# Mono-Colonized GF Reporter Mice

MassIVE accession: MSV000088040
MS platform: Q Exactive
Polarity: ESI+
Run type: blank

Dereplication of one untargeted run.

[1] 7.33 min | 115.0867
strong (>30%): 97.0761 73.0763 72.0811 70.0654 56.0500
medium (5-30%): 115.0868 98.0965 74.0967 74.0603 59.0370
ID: Likely formula C5H10N2O ([M+H]+, ion C5H11N2O+). (p = 0.90).
Annotated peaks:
- 115.0868 C5H11N2O+ (precursor)
- 97.0761 C5H9N2+ loss of H2O
- 74.0603 C3H8NO+ loss of C2H3N
- 73.0763 C3H9N2+ loss of C2H2O
- 72.0811 C4H10N+ loss of HNCO
- 70.0654 C4H8N+ loss of CH3NO
- 56.0500 C3H6N+ loss of C2H5NO

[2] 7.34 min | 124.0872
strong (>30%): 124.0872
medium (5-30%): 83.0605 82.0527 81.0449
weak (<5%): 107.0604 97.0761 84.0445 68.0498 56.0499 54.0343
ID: Composition C6H10N3+; not identified further. (p = 1.00).
Annotated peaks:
- 124.0872 C6H10N3+ (precursor)
- 107.0604 C6H7N2+ loss of NH3
- 97.0761 C5H9N2+ loss of HCN
- 83.0605 C4H7N2+ loss of C2H3N
- 81.0449 C4H5N2+ loss of C2H5N
- 68.0498 C4H6N+ loss of C2H4N2
- 56.0499 C3H6N+ loss of C3H4N2
- 54.0343 C3H4N+ loss of C3H6N2

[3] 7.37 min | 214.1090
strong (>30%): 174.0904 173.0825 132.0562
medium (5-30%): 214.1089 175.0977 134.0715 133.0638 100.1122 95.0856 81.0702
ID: Best ion formula, uncertain: C11H12N5+. (p = 0.77).
Annotated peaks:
- 214.1089 C11H12N5+ (precursor)
- 175.0977 C9H11N4+ loss of C2HN
- 174.0904 C9H10N4+•
- 173.0825 C9H9N4+ loss of C2H3N
- 134.0715 C7H8N3+ loss of C4H4N2
- 133.0638 C7H7N3+•
- 132.0562 C7H6N3+ loss of C4H6N2
- 81.0702 C6H9+ loss of C5H3N5

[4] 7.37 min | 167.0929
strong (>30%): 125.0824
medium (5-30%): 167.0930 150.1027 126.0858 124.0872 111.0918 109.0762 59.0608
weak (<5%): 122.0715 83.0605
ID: Likely formula C7H10N4O ([M+H]+, ion C7H11N4O+). Likely class: Organonitrogen compounds. (p = 0.94).
Ranked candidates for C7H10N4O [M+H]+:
- CC(=O)Nc1nc(C)nc(C)n1 (in silico) (6%)
- CC(=O)Nc1nnc(C)c(C)n1 (in silico) (5%)
- N-[6-(methylamino)pyrimidin-4-yl]acetamide, CNc1cc(NC(C)=O)ncn1 (4%)
- other (85%)
Annotated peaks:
- 167.0930 C7H11N4O+ (precursor)
- 125.0824 C5H9N4+ loss of C2H2O
- 124.0872 C6H10N3+ loss of HNCO
- 111.0918 C6H11N2+ loss of CN2O
- 109.0762 C6H9N2+ loss of CH2N2O
- 59.0608 C2H7N2+ loss of C5H4N2O

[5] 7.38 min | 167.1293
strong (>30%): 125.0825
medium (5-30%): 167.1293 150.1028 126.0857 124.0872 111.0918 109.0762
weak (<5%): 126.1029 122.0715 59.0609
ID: Likely formula C8H14N4 ([M+H]+, ion C8H15N4+). (p = 0.88).
Annotated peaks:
- 167.1293 C8H15N4+ (precursor)
- 150.1028 C8H12N3+ loss of NH3
- 125.0825 C5H9N4+ loss of C3H6
- 124.0872 C6H10N3+ loss of C2H5N
- 111.0918 C6H11N2+ loss of C2H4N2
- 109.0762 C6H9N2+ loss of C2H6N2

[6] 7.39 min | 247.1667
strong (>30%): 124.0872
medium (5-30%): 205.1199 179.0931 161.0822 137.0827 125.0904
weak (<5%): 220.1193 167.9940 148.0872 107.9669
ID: Composition C12H19N6+; not identified further. (p = 0.97).
Annotated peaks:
- 205.1199 C9H13N6+ loss of C3H6
- 161.0822 C8H9N4+ loss of C4H10N2
- 137.0827 C6H9N4+ loss of C6H10N2
- 124.0872 C6H10N3+ loss of C6H9N3

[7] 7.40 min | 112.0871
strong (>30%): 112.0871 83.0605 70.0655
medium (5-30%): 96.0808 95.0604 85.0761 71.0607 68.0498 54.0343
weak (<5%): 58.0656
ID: Composition C5H10N3+; not identified further. (p = 1.00).
Annotated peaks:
- 112.0871 C5H10N3+ (precursor)
- 95.0604 C5H7N2+ loss of NH3
- 85.0761 C4H9N2+ loss of HCN
- 83.0605 C4H7N2+ loss of CH3N
- 71.0607 C3H7N2+ loss of C2H3N
- 70.0655 C4H8N+ loss of CH2N2
- 68.0498 C4H6N+ loss of CH4N2
- 58.0656 C3H8N+ loss of C2H2N2
- 54.0343 C3H4N+ loss of C2H6N2

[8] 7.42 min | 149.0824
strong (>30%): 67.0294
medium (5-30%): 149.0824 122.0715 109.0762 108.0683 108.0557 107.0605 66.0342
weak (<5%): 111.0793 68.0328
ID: Composition C7H9N4+; not identified further. (p = 1.00).
Annotated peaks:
- 149.0824 C7H9N4+ (precursor)
- 122.0715 C6H8N3+ loss of HCN
- 109.0762 C6H9N2+ loss of CN2
- 108.0683 C6H8N2+•
- 108.0557 C5H6N3+ loss of C2H3N
- 107.0605 C6H7N2+ loss of CH2N2
- 67.0294 C3H3N2+ loss of C4H6N2
- 66.0342 C4H4N+ loss of C3H5N3
